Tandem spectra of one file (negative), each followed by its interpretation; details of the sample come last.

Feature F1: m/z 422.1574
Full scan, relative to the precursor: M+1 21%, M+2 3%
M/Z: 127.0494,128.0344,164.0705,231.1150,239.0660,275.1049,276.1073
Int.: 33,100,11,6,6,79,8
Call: Ion C19H24N3O8-, likely [M-H]- of C19H25N3O8; structure open. Likely class: Carboxylic acids and derivatives. Estimated probability 0.99. Observed at 6.1 min. CE 30.
Peak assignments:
  m/z 127.0494 C5H7N2O2-
  m/z 128.0344 C5H6NO3-
  m/z 164.0705 C9H10NO2-
  m/z 231.1150 C18H15- loss of CH9N3O8
  m/z 239.0660 C10H11N2O5- loss of C9H13NO3
  m/z 275.1049 C17H13N3O-•
Candidates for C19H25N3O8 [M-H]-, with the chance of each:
  Glu-Glu-Phe, NC(CCC(=O)O)C(=O)NC(CCC(=O)O)C(=O)NC(Cc1ccccc1)C(=O)O: 0.23
  NC(CCC(=O)NC(CCC(=O)O)C(=O)NC(Cc1ccccc1)C(=O)O)C(=O)O (in silico): 0.06
  not listed: 0.71

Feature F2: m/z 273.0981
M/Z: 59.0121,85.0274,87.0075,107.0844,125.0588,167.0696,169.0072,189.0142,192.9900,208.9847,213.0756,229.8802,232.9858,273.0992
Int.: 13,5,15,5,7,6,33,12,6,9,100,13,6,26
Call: The ion is C12H17O7-. Estimated probability 0.98. Observed at 7.6 min. CE 30.
Peak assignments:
  m/z 87.0075 C3H3O3- loss of C9H14O4
  m/z 125.0588 C7H9O2- loss of C5H8O5
  m/z 167.0696 C9H11O3- loss of C3H6O4
  m/z 213.0756 C10H13O5- loss of C2H4O2

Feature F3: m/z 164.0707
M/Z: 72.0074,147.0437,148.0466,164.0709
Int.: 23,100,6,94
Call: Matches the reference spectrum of Phenylalanine. Formula C9H11NO2, ion [M-H]-, structure NC(Cc1ccccc1)C(=O)O. Observed at 3.8 min. CE 30.
Peak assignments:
  m/z 147.0437 C9H7O2- loss of NH3
  m/z 164.0709 C9H10NO2- (precursor)

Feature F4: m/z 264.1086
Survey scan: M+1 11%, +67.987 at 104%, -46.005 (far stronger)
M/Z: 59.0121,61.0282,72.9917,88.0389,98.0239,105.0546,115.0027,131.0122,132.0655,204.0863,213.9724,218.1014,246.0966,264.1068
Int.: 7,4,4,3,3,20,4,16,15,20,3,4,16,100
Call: The ion is C10H18NO7-. Estimated probability 0.91. Observed at 4.5 min. CE 30.
Peak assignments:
  m/z 61.0282 C2H5O2-
  m/z 72.9917 C2HO3- loss of C8H17NO4
  m/z 88.0389 C3H6NO2- loss of C7H12O5
  m/z 98.0239 C4H4NO2- loss of C6H14O5
  m/z 105.0546 C4H9O3- loss of C6H9NO4
  m/z 115.0027 C4H3O4- loss of C6H15NO3
  m/z 132.0655 C5H10NO3- loss of C5H8O4
  m/z 204.0863 C8H14NO5- loss of C2H4O2
  m/z 218.1014 C9H16NO5- loss of CH2O2
  m/z 246.0966 C10H16NO6- loss of H2O
  m/z 264.1068 C10H18NO7- (precursor)

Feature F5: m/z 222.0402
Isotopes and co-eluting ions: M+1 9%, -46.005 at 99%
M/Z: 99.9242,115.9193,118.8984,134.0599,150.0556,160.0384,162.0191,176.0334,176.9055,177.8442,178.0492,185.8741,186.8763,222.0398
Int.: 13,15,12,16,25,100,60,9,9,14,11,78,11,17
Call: The ion is C10H8NO5-. Estimated probability 0.97. Observed at 3.4 min. CE 30.
Peak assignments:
  m/z 134.0599 C8H8NO- loss of C2O4
  m/z 150.0556 C8H8NO2- loss of C2O3
  m/z 160.0384 C9H6NO2- loss of CH2O3
  m/z 176.0334 C9H6NO3- loss of CH2O2
  m/z 178.0492 C9H8NO3- loss of CO2
  m/z 222.0398 C10H8NO5- (precursor)

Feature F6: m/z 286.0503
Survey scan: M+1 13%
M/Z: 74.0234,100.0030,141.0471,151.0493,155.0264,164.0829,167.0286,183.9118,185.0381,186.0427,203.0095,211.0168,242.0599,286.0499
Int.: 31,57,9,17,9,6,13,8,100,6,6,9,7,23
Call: The ion is C10H12N3O5S-. Estimated probability 1.00. Observed at 2.7 min. CE 30.
Peak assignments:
  m/z 74.0234 C2H4NO2-
  m/z 100.0030 C3H2NO3- loss of C7H10N2O2S
  m/z 141.0471 C6H9N2S- loss of C4H3NO5
  m/z 151.0493 C7H7N2O2- loss of C3H5NO3S
  m/z 155.0264 C6H7N2OS- loss of C4H5NO4
  m/z 185.0381 C7H9N2O2S- loss of C3H3NO3
  m/z 211.0168 C8H7N2O3S- loss of C2H5NO2
  m/z 286.0499 C10H12N3O5S- (precursor)

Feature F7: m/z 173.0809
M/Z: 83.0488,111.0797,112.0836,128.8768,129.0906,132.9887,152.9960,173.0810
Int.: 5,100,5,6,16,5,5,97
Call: Ion C8H13O4-, likely [M-H]- of C8H14O4; structure open. Estimated probability 0.90. Observed at 8.5 min. CE 30.
Peak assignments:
  m/z 83.0488 C5H7O- loss of C3H6O3
  m/z 111.0797 C7H11O- loss of CH2O3
  m/z 129.0906 C7H13O2- loss of CO2
  m/z 173.0810 C8H13O4- (precursor)
Candidates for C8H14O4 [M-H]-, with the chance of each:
  Suberic acid, O=C(O)CCCCCCC(=O)O: 0.23
  not listed: 0.77

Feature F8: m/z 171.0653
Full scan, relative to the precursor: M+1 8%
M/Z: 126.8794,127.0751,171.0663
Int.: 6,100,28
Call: Ion C8H11O4-, likely [M-H]- of C8H12O4; structure open. Estimated probability 0.99. Observed at 8.6 min. CE 30.
Peak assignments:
  m/z 127.0751 C7H11O2- loss of CO2
  m/z 171.0663 C8H11O4- (precursor)
Candidates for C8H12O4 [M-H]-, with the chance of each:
  1,4-Cyclohexanedicarboxylic acid, O=C(O)C1CCC(C(=O)O)CC1: 0.31
  1,3-Cyclohexanedicarboxylic acid, O=C(O)C1CCCC(C(=O)O)C1: 0.06
  cyclohexane-1,1-dicarboxylic acid, O=C(O)C1(C(=O)O)CCCCC1: 0.05
  1,2-Cyclohexanedicarboxylic acid, O=C(O)C1CCCCC1C(=O)O: 0.04
  not listed: 0.54

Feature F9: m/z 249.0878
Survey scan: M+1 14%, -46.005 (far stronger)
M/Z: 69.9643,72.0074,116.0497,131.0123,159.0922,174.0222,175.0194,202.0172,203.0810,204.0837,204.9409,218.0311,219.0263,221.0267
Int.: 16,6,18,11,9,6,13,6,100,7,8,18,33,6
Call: The ion is C12H13N2O4-. Likely class: Indoles and derivatives. Another ion of the same compound would help confirm this. Estimated probability 0.98. Observed at 5.0 min. CE 30.
Peak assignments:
  m/z 116.0497 C8H6N- loss of C4H7NO4
  m/z 159.0922 C10H11N2- loss of C2H2O4
  m/z 203.0810 C11H11N2O2- loss of CH2O2

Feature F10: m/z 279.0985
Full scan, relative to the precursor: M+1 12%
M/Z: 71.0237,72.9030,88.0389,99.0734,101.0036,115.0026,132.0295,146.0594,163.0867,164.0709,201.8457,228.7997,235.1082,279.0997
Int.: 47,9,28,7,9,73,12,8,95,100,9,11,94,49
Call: The ion is C13H15N2O5-. Estimated probability 1.00. Observed at 3.6 min. CE 30.
Peak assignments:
  m/z 71.0237 C2H3N2O-
  m/z 88.0389 C3H6NO2- loss of C10H9NO3
  m/z 115.0026 C4H3O4- loss of C9H12N2O
  m/z 132.0295 C4H6NO4- loss of C9H9NO
  m/z 146.0594 C9H8NO- loss of C4H7NO4
  m/z 163.0867 C9H11N2O- loss of C4H4O4
  m/z 164.0709 C9H10NO2- loss of C4H5NO3

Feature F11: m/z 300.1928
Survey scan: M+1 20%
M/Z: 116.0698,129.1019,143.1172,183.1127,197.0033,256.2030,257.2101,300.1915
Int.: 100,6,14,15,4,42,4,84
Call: Ion C14H26N3O4-, likely [M-H]- of C14H27N3O4; structure open. Estimated probability 0.99. Observed at 7.1 min. CE 30.
Peak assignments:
  m/z 116.0698 C5H10NO2- loss of C9H16N2O2
  m/z 129.1019 C6H13N2O- loss of C8H13NO3
  m/z 143.1172 C7H15N2O- loss of C7H11NO3
  m/z 183.1127 C9H15N2O2- loss of C5H11NO2
  m/z 300.1915 C14H26N3O4- (precursor)
Candidates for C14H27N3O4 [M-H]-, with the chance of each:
  Ile-Ala-Val, CCC(C)C(N)C(=O)NC(C)C(=O)NC(C(=O)O)C(C)C: 0.17
  Leu-Ala-Val, CC(C)CC(N)C(=O)NC(C)C(=O)NC(C(=O)O)C(C)C: 0.04
  not listed: 0.79

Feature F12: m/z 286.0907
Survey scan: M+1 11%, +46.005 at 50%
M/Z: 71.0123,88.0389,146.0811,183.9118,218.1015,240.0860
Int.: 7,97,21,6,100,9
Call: The ion is C10H17NNaO7-. Another ion of the same compound would help confirm this. Estimated probability 0.98. Observed at 4.5 min. CE 30.
Peak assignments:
  m/z 71.0123 C3H3O2-
  m/z 88.0389 C3H6NO2- loss of C7H11NaO5
  m/z 146.0811 C6H12NO3- loss of C4H5NaO4
  m/z 218.1015 C9H16NO5- loss of CHNaO2

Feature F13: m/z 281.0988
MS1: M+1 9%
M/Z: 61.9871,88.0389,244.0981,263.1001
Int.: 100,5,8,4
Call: The ion is C9H17N2O8-. Estimated probability 0.96. Observed at 4.5 min. CE 30.
Peak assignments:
  m/z 88.0389 C3H6NO2- loss of C6H11NO6

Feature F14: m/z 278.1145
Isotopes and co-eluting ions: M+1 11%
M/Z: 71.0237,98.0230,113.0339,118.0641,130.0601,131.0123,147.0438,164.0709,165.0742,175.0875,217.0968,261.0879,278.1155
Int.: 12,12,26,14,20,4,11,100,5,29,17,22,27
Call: The ion is C13H16N3O4-. Estimated probability 1.00. Observed at 4.9 min. CE 30.
Peak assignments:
  m/z 71.0237 C2H3N2O-
  m/z 98.0230 C4H4NO2- loss of C9H12N2O2
  m/z 113.0339 C4H5N2O2- loss of C9H11NO2
  m/z 130.0601 C4H8N3O2- loss of C9H8O2
  m/z 147.0438 C9H7O2- loss of C4H9N3O2
  m/z 164.0709 C9H10NO2- loss of C4H6N2O2
  m/z 217.0968 C12H13N2O2- loss of CH3NO2

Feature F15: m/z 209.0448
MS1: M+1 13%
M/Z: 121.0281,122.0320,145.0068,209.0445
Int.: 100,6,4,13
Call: Ion C10H9O5-, likely [M-H]- of C10H10O5; structure open. Estimated probability 0.96. Observed at 8.0 min. CE 30.
Peak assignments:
  m/z 121.0281 C7H5O2- loss of C3H4O3
  m/z 209.0445 C10H9O5- (precursor)
Candidates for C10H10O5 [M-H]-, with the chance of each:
  4-[(2-hydroxyethoxy)carbonyl]benzoic acid, O=C(O)c1ccc(C(=O)OCCO)cc1: 0.48
  not listed: 0.52

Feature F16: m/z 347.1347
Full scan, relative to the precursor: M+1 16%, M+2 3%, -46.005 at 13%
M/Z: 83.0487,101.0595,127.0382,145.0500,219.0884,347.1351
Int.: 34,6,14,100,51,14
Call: The ion is C15H23O9-. Estimated probability 0.98. Observed at 8.8 min. CE 30.
Peak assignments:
  m/z 83.0487 C5H7O-
  m/z 101.0595 C5H9O2-
  m/z 127.0382 C6H7O3-
  m/z 145.0500 C6H9O4-
  m/z 347.1351 C15H23O9- (precursor)

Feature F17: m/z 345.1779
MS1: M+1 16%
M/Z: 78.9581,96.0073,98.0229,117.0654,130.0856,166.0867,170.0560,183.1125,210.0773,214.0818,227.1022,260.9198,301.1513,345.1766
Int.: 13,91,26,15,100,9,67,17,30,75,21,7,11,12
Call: Ion C14H25N4O6-, likely [M-H]- of C14H26N4O6; structure open. Estimated probability 1.00. Observed at 5.2 min. CE 30.
Peak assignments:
  m/z 96.0073 C4H2NO2-
  m/z 117.0654 C4H9N2O2-
  m/z 130.0856 C6H12NO2-
  m/z 166.0867 C9H12NO2- loss of C5H13N3O4
  m/z 170.0560 C6H8N3O3- loss of C8H17NO3
  m/z 183.1125 C9H15N2O2- loss of C5H10N2O4
  m/z 210.0773 C13H10N2O-•
  m/z 214.0818 C8H12N3O4- loss of C6H13NO2
  m/z 227.1022 C10H15N2O4- loss of C4H10N2O2
  m/z 345.1766 C14H25N4O6- (precursor)
Candidates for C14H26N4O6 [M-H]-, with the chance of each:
  Thr-Asn-Leu, CC(C)CC(NC(=O)C(CC(N)=O)NC(=O)C(N)C(C)O)C(=O)O: 0.09
  Thr-Asn-Ile, CCC(C)C(NC(=O)C(CC(N)=O)NC(=O)C(N)C(C)O)C(=O)O: 0.05
  not listed: 0.86

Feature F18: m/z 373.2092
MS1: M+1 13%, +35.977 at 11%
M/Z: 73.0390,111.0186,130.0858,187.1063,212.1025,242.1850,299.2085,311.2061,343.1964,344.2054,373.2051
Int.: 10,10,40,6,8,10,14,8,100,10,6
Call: Ion C16H29N4O6-, likely [M-H]- of C16H30N4O6; structure open. Estimated probability 0.92. Observed at 7.8 min. CE 30.
Peak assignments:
  m/z 111.0186 C4H3N2O2-
  m/z 130.0858 C6H12NO2-
  m/z 187.1063 C8H15N2O3- loss of C8H14N2O3
  m/z 212.1025 C9H14N3O3- loss of C7H15NO3
  m/z 242.1850 C12H24N3O2- loss of C4H5NO4
  m/z 311.2061 C15H27N4O3- loss of CH2O3
  m/z 343.1964 C15H27N4O5- loss of CH2O
  m/z 373.2051 C16H29N4O6- (precursor)

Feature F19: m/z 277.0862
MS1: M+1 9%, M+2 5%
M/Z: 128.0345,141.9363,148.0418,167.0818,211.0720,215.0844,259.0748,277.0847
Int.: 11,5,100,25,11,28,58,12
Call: Level 3: C10H18N2O5S | [M-H]- | gamma-Glutamylmethionine or isomer | CSCCC(NC(=O)CCC(N)C(=O)O)C(=O)O. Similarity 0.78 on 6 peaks. Observed at 2.7 min. CE 30.
Peak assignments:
  m/z 128.0345 C5H6NO3- loss of C5H11NO2S
  m/z 148.0418 C5H10NO2S- loss of C5H7NO3
  m/z 167.0818 C8H11N2O2- loss of C2H6O3S
  m/z 215.0844 C9H15N2O2S- loss of CH2O3
  m/z 259.0748 C10H15N2O4S- loss of H2O
  m/z 277.0847 C10H17N2O5S- (precursor)

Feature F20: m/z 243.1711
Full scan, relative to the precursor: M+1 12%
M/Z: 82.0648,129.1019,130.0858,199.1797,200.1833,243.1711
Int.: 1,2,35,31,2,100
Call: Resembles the [M-H]- spectrum of Leu-ala (CC(C)CC(N)C(=O)NC(C)C(=O)O, m/z 201.1245); the precursor differs by +C3H6. (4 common, 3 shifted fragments) That gives C12H24N2O3 ([M-H]-). Observed at 7.1 min. CE 30.
Peak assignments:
  m/z 82.0648 C5H8N- loss of C7H15NO3
  m/z 129.1019 C6H13N2O- loss of C6H10O2
  m/z 130.0858 C6H12NO2- loss of C6H11NO
  m/z 199.1797 C11H23N2O- loss of CO2
  m/z 243.1711 C12H23N2O3- (precursor)

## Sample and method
Sample origin: Homo sapiens
MS platform: Agilent 6545 QTOF
Preparation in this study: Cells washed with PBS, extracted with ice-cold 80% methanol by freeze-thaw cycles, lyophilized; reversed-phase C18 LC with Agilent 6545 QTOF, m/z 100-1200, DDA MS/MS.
Sample: extract: 80% methanol; genotype: KDM2B knockdown (shKDM2B); material: breast cancer cells; strain: MDA-MB-231; chromatography: Reversed phase; Agilent InfityLab Poroshell 120 SB-C18 (100 x 2.1mm, 2.7um)
Dataset: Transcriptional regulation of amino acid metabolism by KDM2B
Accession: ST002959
